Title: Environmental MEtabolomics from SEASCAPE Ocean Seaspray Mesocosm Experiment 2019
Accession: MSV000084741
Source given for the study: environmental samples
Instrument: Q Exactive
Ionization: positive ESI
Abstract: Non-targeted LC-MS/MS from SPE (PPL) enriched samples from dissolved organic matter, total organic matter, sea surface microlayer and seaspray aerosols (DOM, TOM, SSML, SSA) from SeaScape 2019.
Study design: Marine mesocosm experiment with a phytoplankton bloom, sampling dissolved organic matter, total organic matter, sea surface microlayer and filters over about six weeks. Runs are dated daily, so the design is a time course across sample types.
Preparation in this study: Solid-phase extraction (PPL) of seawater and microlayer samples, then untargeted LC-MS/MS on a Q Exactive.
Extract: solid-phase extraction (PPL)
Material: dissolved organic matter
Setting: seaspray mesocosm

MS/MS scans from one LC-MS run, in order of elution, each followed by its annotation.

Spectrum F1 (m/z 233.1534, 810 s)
DOMINANT (above 50% of base peak): 233.1525 [C15H21O2+ (precursor)] | MINOR (below 10%): 173.0963 [C12H13O+ loss of C3H8O],159.0804 [C11H11O+ loss of C4H10O],159.1168 [C12H15+ loss of C3H6O2],173.1323 [C13H17+ loss of C2H4O2],149.0963 [C10H13O+ loss of C5H8O],145.1011 [C11H13+ loss of C4H8O2],215.1423 [C15H19O+ loss of H2O],215.1064,218.1080,187.1114 [C13H15O+ loss of C2H6O],205.1000,201.0910,177.0912 [C11H13O2+ loss of C4H8],205.1199,131.0847 [C10H11+],187.1470 [C14H19+ loss of CH2O2],218.0720,191.1059 [C12H15O2+ loss of C3H6],205.0847,209.0369,173.0588
The ion is C15H21O2+.

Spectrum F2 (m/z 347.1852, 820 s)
DOMINANT (above 50% of base peak): 347.1854 [C20H27O5+ (precursor)] | INTERMEDIATE (10-50%): 287.1633 [C18H23O3+ loss of C2H4O2],269.1543,118.0860,227.1423 [C16H19O+],301.1795 [C19H25O3+ loss of CH2O2],329.1744 [C20H25O4+ loss of H2O],273.1482 [C17H21O3+ loss of C3H6O2],287.1278 [C17H19O4+ loss of C3H8O],185.0952 [C13H13O+],229.1214 [C15H17O2+],241.1586 [C17H21O+],241.1219 [C16H17O2+],201.1265 [C14H17O+],255.1375 [C17H19O2+ loss of C3H8O3],199.1119 [C14H15O+],227.1059 [C15H15O2+],213.1274 [C15H17O+],283.1683 [C19H23O2+ loss of CH2O2 + H2O],311.1630 [C20H23O3+ loss of 2 H2O],245.1167 [C15H17O3+],213.0903 [C14H13O2+]
The ion is C20H27O5+.

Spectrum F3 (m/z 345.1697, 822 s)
DOMINANT (above 50% of base peak): 259.1331 [C16H19O3+ loss of C4H6O2],287.1280 [C17H19O4+ loss of C3H6O],285.1485 [C18H21O3+ loss of C2H4O2] | INTERMEDIATE (10-50%): 345.1687 [C20H25O5+ (precursor)],219.1015 [C13H15O3+],257.1539 [C17H21O2+ loss of C3H4O3],261.1119 [C15H17O4+ loss of C5H8O],303.1602,231.1375 [C15H19O2+],243.1384 [C16H19O2+],245.1171 [C15H17O3+],233.1167 [C14H17O3+],299.1644 [C19H23O3+ loss of CH2O2],85.0283 [C4H5O2+],267.1386,217.1223 [C14H17O2+],231.1013 [C14H15O3+],327.1595 [C20H23O4+ loss of H2O],241.1219 [C16H17O2+] | MINOR (below 10%): 239.1443,213.1276 [C15H17O+],281.1551
The ion is C20H25O5+.

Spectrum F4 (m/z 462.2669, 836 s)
DOMINANT (above 50% of base peak): 337.2523 [C24H33O+],126.0217 [C2H8NO3S+] | INTERMEDIATE (10-50%): 319.2418 [C24H31+],462.2661 [C26H40NO4S+ (precursor)],208.0636 [C7H14NO4S+],227.1429 [C16H19O+],209.1324 [C16H17+],213.1635 [C16H21+],227.1791 [C17H23+],199.1479 [C15H19+],241.1949 [C18H25+],295.2399,159.1165 [C12H15+] | MINOR (below 10%): 185.1327 [C14H17+],225.1637 [C17H21+],211.1477 [C16H19+],309.2574 [C23H33+],133.1011 [C10H13+],145.1011 [C11H13+],241.1601,201.1625 [C15H21+],107.0848 [C8H11+]
Tentative composition C26H40NO4S+.

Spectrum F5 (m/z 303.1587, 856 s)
DOMINANT (above 50% of base peak): 303.1607 [C18H23O4+ (precursor)],243.1372 [C16H19O2+ loss of C2H4O2],257.1533 [C17H21O2+ loss of CH2O2],285.1487 [C18H21O3+ loss of H2O] | INTERMEDIATE (10-50%): 243.1001,229.1206,215.1431 [C15H19O+ loss of C3H4O3],225.1270 [C16H17O+ loss of C2H6O3],201.0912 [C13H13O2+],69.0333 [C4H5O+],215.1060 [C14H15O2+ loss of C4H8O2],211.1112 [C15H15O+ loss of C3H8O3],145.1011 [C11H13+],271.1312,201.1272 [C14H17O+],173.0953 [C12H13O+],187.1112 [C13H15O+],183.1160 [C14H15+],285.1855,197.0955 [C14H13O+],157.1014 [C12H13+],159.0802 [C11H11O+]
The ion is C18H23O4+.

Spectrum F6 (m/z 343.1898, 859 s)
DOMINANT (above 50% of base peak): 269.1536 [C18H21O2+ loss of C3H6O2],311.1642 [C20H23O3+ loss of CH4O],240.2321 | INTERMEDIATE (10-50%): 343.1900 [C21H27O4+ (precursor)],283.1693 [C19H23O2+ loss of C2H4O2],265.1588 [C19H21O+ loss of C2H6O3],283.1332 [C18H19O3+ loss of C3H8O] | MINOR (below 10%): 293.1538 [C20H21O2+ loss of CH6O2],223.1114 [C16H15O+],297.1839 [C20H25O2+ loss of CH2O2],251.1420 [C18H19O+ loss of C3H8O3],223.1474 [C17H19+],243.1373 [C16H19O2+],325.1431,297.1481 [C19H21O3+ loss of C2H6O],161.0950 [C11H13O+],255.1366 [C17H19O2+ loss of C4H8O2],239.1411,173.0955 [C12H13O+],145.1005 [C11H13+],225.0907 [C15H13O2+],325.1788 [C21H25O3+ loss of H2O]
The ion is C21H27O4+.

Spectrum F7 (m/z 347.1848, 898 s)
DOMINANT (above 50% of base peak): 347.1844 [C20H27O5+ (precursor)] | INTERMEDIATE (10-50%): 287.1642 [C18H23O3+ loss of C2H4O2],269.1541 [C18H21O2+ loss of C2H6O3],287.1275 [C17H19O4+ loss of C3H8O],301.1806,329.1704,315.1599,241.1222 [C16H17O2+],227.1070 [C15H15O2+],269.1172 [C17H17O3+ loss of C3H10O2],245.1164 [C15H17O3+],107.0852 [C8H11+],199.1115 [C14H15O+],187.1113 [C13H15O+],165.0907 [C10H13O2+],173.0958 [C12H13O+],273.1484 [C17H21O3+ loss of C3H6O2],227.1431 [C16H19O+],213.0902 [C14H13O2+],283.1695 [C19H23O2+ loss of CH2O2 + H2O],157.1010 [C12H13+],175.1115 [C12H15O+]
The ion is C20H27O5+.

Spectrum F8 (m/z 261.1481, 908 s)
DOMINANT (above 50% of base peak): 261.1488 [C16H21O3+ (precursor)] | INTERMEDIATE (10-50%): 201.1275 [C14H17O+ loss of C2H4O2],201.0907 [C13H13O2+ loss of C3H8O],187.1111 [C13H15O+ loss of C3H6O2],243.1369 [C16H19O2+ loss of H2O],229.1207,215.1055 [C14H15O2+ loss of C2H6O],173.0962 [C12H13O+ loss of C4H8O2],173.1325 [C13H17+ loss of C3H4O3],215.1429 [C15H19O+ loss of CH2O2],159.1161 [C12H15+],233.0957,159.0799 [C11H11O+],187.0747 [C12H11O2+ loss of C4H10O],246.1396,145.1011 [C11H13+] | MINOR (below 10%): 187.1476 [C14H19+ loss of C2H2O3],246.1031,161.0414,155.0331,187.0574,201.0725
The ion is C16H21O3+.

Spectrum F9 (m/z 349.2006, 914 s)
DOMINANT (above 50% of base peak): 229.1225 [C15H17O2+],159.1166 [C12H15+],317.1389,289.1437 [C17H21O4+ loss of C3H8O],203.1067 [C13H15O2+],119.0854 [C9H11+],257.1527 [C17H21O2+ loss of C3H8O3],183.1167 [C14H15+],201.1268 [C14H17O+],215.1069 [C14H15O2+],213.1267 [C15H17O+],161.0959 [C11H13O+],197.1322 [C15H17+],189.0907 [C12H13O2+],211.1124,239.1426 [C17H19O+],175.1116 [C12H15O+],211.1481 [C16H19+],81.0698 [C6H9+],225.1277,163.1119 [C11H15O+],133.1011 [C10H13+]
Ion C20H29O5+, likely [M+H]+ of C20H28O5; structure open.

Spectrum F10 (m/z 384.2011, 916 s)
DOMINANT (above 50% of base peak): 149.0959 [C10H13O+] | INTERMEDIATE (10-50%): 107.0490 [C7H7O+],121.1008 [C9H13+],218.1016 [C9H16NO5+],99.0437 [C5H7O2+],107.0851 [C8H11+],131.0849 [C10H11+],146.0805 [C6H12NO3+],93.0693 [C7H9+],128.0699 [C6H10NO2+],204.0857 [C8H14NO5+],114.0543 [C5H8NO2+],79.0539 [C6H7+],96.0438 [C5H6NO+] | MINOR (below 10%): 88.0387 [C3H6NO2+],366.2086,186.0756 [C8H12NO4+],248.8026,305.7236,366.0509,105.0693 [C8H9+],320.0009
The ion is C19H30NO7+.

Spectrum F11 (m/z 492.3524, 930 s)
DOMINANT (above 50% of base peak): 104.1067 [C5H14NO+],492.3528 [C25H50NO8+ (precursor)] | INTERMEDIATE (10-50%): 132.1017 [C6H14NO2+] | MINOR (below 10%): 86.0960
Tentative composition C25H50NO8+.

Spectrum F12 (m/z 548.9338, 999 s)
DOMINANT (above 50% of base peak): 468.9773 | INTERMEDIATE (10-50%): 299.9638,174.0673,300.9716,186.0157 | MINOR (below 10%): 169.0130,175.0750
Unassigned.

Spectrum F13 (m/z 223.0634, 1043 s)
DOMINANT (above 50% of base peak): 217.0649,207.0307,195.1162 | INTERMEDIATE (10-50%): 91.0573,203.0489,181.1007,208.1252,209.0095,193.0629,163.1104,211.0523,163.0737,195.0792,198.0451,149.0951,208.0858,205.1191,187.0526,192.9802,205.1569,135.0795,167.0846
No confident match or formula.

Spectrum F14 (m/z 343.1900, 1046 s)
DOMINANT (above 50% of base peak): 269.1537 [C18H21O2+ loss of C3H6O2] | INTERMEDIATE (10-50%): 311.1637 [C20H23O3+ loss of CH4O],343.1947,149.0597 [C9H9O2+],191.0710,283.1692 [C19H23O2+ loss of C2H4O2],283.1381,163.0746 [C10H11O2+],297.1835 [C20H25O2+ loss of CH2O2],195.1163 [C15H15+],251.1416 [C18H19O+ loss of C3H8O3] | MINOR (below 10%): 213.1265 [C15H17O+],133.1006 [C10H13+],227.1405,209.1319 [C16H17+],325.1792 [C21H25O3+ loss of H2O],255.1374 [C17H19O2+ loss of C4H8O2],265.1575 [C19H21O+ loss of C2H6O3],223.1472 [C17H19+],157.0999,199.1113 [C14H15O+],241.1577 [C17H21O+]
The ion is C21H27O4+.

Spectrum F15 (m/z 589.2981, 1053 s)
DOMINANT (above 50% of base peak): 589.2980 [C30H46NaO10+ (precursor)] | INTERMEDIATE (10-50%): 527.2968 [C29H44NaO7+ loss of CH2O3],459.2346 [C24H36NaO7+] | MINOR (below 10%): 359.1806,501.2795,307.1498,367.1696,325.1596,449.2097,125.0593 [C7H9O2+],545.3024
Ion C30H46NaO10+, likely [M+Na]+ of C30H46O10; structure open.

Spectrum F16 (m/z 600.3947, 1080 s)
DOMINANT (above 50% of base peak): 73.0646 [C4H9O+],145.0859 [C7H13O3+] | INTERMEDIATE (10-50%): 87.0439 [C4H7O2+] | MINOR (below 10%): 131.0706 [C6H11O3+],162.9771,343.6746,518.9815,239.2814,463.6989,300.0269,286.2714
Ion C28H58NO12+, likely [M+NH4]+ of C28H54O12; structure open.

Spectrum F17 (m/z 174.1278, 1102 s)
DOMINANT (above 50% of base peak): 146.0964 [C10H12N+ loss of C2H4],174.1275 [C12H16N+ (precursor)] | INTERMEDIATE (10-50%): 134.0963 [C9H12N+ loss of C3H4] | MINOR (below 10%): 118.0650 [C8H8N+ loss of C4H8],132.0807 [C9H10N+ loss of C3H6]
The ion is C12H16N+.

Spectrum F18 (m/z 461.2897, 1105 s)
DOMINANT (above 50% of base peak): 145.1011 [C11H13+] | INTERMEDIATE (10-50%): 151.1118 [C10H15O+],123.1167 [C9H15+],159.1166 [C12H15+],95.0489 [C6H7O+],205.1221 [C13H17O2+],109.1011 [C8H13+],81.0696 [C6H9+],187.1114 [C13H15O+],109.0647 [C7H9O+],105.0697 [C8H9+],93.0696 [C7H9+] | MINOR (below 10%): 121.1010 [C9H13+],107.0853 [C8H11+],119.0857 [C9H11+],133.1011 [C10H13+],131.0850 [C10H11+],95.0850 [C7H11+],143.0859 [C11H11+],163.1121 [C11H15O+],147.0807 [C10H11O+],147.1166 [C11H15+]
The ion is C27H41O6+.

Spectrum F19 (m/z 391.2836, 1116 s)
DOMINANT (above 50% of base peak): 149.0233 [C8H5O3+] | INTERMEDIATE (10-50%): 384.0015 | MINOR (below 10%): 145.1003 [C11H13+],171.1161 [C13H15+],385.0048,197.1315 [C15H17+],149.0953 [C10H13O+],119.0849 [C9H11+],95.0850 [C7H11+],109.1004 [C8H13+],383.9330,211.1117,161.1315,217.1193,249.1637,199.1122,317.1518,118.1367,187.1114,135.0798,150.9840,93.0428
The ion is C24H39O4+.
Candidates for C24H40O5 [M+H-H2O]+, with the chance of each: Butaprost, CCCC1(C(O)CC=CC2C(O)CC(=O)C2CCCCCCC(=O)OC)CCC1 (0.10) | something else (0.90)

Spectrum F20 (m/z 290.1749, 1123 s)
DOMINANT (above 50% of base peak): 290.1750 [C17H24NO3+ (precursor)] | INTERMEDIATE (10-50%): 262.1439 [C15H20NO3+ loss of C2H4] | MINOR (below 10%): 202.1225 [C13H16NO+ loss of C4H8O2],234.1125 [C13H16NO3+ loss of C4H8],266.0114,146.0593 [C9H8NO+],271.0166,275.1468
The ion is C17H24NO3+.

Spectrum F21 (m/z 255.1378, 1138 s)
DOMINANT (above 50% of base peak): 255.1375 [C17H19O2+ (precursor)] | MINOR (below 10%): 213.1268 [C15H17O+ loss of C2H2O],199.1114 [C14H15O+ loss of C3H4O],195.1167 [C15H15+ loss of C2H4O2],171.1164 [C13H15+ loss of C4H4O2],149.0952 [C10H13O+],209.1326 [C16H17+ loss of CH2O2],185.0967 [C13H13O+ loss of C4H6O],237.1640,199.1480 [C15H19+ loss of C2O2],119.0853 [C9H11+],227.1423 [C16H19O+ loss of CO],157.1005 [C12H13+ loss of C5H6O2],213.1632,240.1132 [C16H16O2+•],159.1158 [C12H15+ loss of C5H4O2],197.1304,185.1323 [C14H17+ loss of C3H2O2],147.1163 [C11H15+],237.1266 [C17H17O+ loss of H2O],227.1787,227.1055 [C15H15O2+ loss of C2H4]
The ion is C17H19O2+.

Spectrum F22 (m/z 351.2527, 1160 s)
DOMINANT (above 50% of base peak): 319.2268 [C20H31O3+ loss of CH4O] | INTERMEDIATE (10-50%): 263.2006 [C17H27O2+ loss of C4H8O2],351.2557 [C21H35O4+ (precursor)],149.0961 [C10H13O+],181.1226 [C11H17O2+],121.1012 [C9H13+],153.1271 [C10H17O+],163.1117 [C11H15O+],73.0646 [C4H9O+],165.0911 [C10H13O2+],107.0858 [C8H11+],177.1279 [C12H17O+],151.1111 [C10H15O+],93.0692 [C7H9+] | MINOR (below 10%): 135.1161 [C10H15+],137.0956 [C9H13O+],291.1725,95.0847 [C7H11+],145.1005 [C11H13+],109.1005 [C8H13+],301.2140,147.1158 [C11H15+]
The ion is C21H35O4+.

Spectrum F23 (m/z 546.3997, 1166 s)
DOMINANT (above 50% of base peak): 89.0594,247.2055 [C17H27O+],121.0645 [C8H9O+],133.0858,291.2314 [C19H31O2+] | INTERMEDIATE (10-50%): 165.0908 [C10H13O2+],71.0852 [C5H11+],85.1009 [C6H13+],147.0802 [C10H11O+],104.1068,87.0436 [C4H7O2+],209.1179,177.1120 | MINOR (below 10%): 135.0802 [C9H11O+],107.0700 [C4H11O3+],163.1109 [C11H15O+],57.0698 [C4H9+],149.0959 [C10H13O+],93.0695 [C7H9+],132.1018,191.1421 [C13H19O+],305.2702
Ion C29H56NO8+, likely [M+NH4]+ of C29H52O8; structure open.
Candidates for C29H52O8 [M+NH4]+, with the chance of each: CCCCCCCCCc1ccc(OCCOCCOCCOCCOCCOCCOCCO)cc1 (0.49) | CCCCCCC(C)(C)c1ccc(OCCOCCOCCOCCOCCOCCOCCO)cc1 (0.06) | CCC(C)CCC(CC)c1ccc(OCCOCCOCCOCCOCCOCCOCCO)cc1 (0.05) | CC(C)CCCCCCc1ccc(OCCOCCOCCOCCOCCOCCOCCO)cc1 (0.03) | something else (0.37)

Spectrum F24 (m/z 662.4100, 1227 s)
DOMINANT (above 50% of base peak): 125.0960 [C8H13O+],203.1276 [C10H19O4+] | INTERMEDIATE (10-50%): 97.1009 [C7H13+],153.0910 [C9H13O2+],107.0854 [C8H11+],443.2638 [C23H39O8+],135.0802 [C9H11O+],157.1221 [C9H17O2+] | MINOR (below 10%): 171.1022 [C9H15O3+],83.0852 [C6H11+],411.2383 [C22H35O7+],143.1064 [C8H15O2+],227.1280 [C12H19O4+],259.1556,93.0700 [C7H9+],189.1120 [C9H17O4+],67.0539,81.0697,185.1174,79.0541,55.0543
Ion C33H60NO12+, likely [M+NH4]+ of C33H56O12; structure open.
Candidates for C33H56O12 [M+NH4]+, with the chance of each: COC(=O)CCCCCCCC(=O)OCC(COC(=O)CCCCCCCC(=O)OC)OC(=O)CCCCCCCC(=O)OC (in silico) (0.17) | something else (0.83)

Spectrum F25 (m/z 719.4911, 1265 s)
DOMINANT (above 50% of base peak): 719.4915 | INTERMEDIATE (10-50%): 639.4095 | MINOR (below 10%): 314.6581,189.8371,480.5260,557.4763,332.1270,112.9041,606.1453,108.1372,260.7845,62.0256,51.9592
Unknown.

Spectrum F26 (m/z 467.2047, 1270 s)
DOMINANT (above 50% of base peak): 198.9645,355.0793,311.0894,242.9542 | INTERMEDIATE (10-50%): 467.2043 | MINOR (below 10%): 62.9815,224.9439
Unknown.

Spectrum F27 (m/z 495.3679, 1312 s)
DOMINANT (above 50% of base peak): 303.2679 [C21H35O+] | INTERMEDIATE (10-50%): 361.2739 [C23H37O3+],363.2901,399.3253 [C27H43O2+ loss of C2H8O4],385.3103 [C26H41O2+],285.2581 [C21H33+],367.3004,325.2897,95.0852 [C7H11+],157.0862 [C8H13O3+],245.2281,259.2413 [C19H31+],109.1014 [C8H13+],193.1952 [C14H25+],145.1007 [C11H13+],395.2955,313.2514,133.1007 [C10H13+],345.2785 [C23H37O2+],353.2830,135.1160 [C10H15+],147.1160 [C11H15+]
Ion C29H51O6+, likely [M+H]+ of C29H50O6; structure open.
